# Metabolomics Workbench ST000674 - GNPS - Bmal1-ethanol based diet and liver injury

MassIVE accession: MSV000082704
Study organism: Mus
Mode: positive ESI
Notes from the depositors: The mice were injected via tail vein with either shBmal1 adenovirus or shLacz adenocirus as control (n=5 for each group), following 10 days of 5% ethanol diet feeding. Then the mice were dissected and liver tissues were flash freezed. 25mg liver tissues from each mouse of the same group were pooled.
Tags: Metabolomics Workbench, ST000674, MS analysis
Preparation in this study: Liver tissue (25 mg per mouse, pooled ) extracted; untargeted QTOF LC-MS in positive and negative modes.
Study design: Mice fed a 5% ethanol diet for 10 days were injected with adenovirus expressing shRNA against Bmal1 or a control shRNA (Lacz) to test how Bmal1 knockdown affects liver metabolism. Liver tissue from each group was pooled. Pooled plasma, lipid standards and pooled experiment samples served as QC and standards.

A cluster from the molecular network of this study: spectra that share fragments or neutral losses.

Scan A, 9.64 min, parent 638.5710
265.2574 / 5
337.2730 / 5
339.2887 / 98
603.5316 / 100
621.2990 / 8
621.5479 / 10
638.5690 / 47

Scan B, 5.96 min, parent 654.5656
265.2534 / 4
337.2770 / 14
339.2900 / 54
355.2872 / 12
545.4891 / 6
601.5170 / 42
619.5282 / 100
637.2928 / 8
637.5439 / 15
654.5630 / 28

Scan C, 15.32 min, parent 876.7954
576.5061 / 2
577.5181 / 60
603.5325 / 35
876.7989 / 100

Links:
A to C: +238.2244, +C16H30O
A to B: +15.9945, +O

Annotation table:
A: diacylglycerol; DG 18:1_18:1; C39H72O5; [M+NH4]+.
C: triacylglycerol; TG 52:2; C55H102O6; [M+NH4]+. Only the total of carbons and double bonds is known.
B: Best ion formula, uncertain: C39H76NO6+.
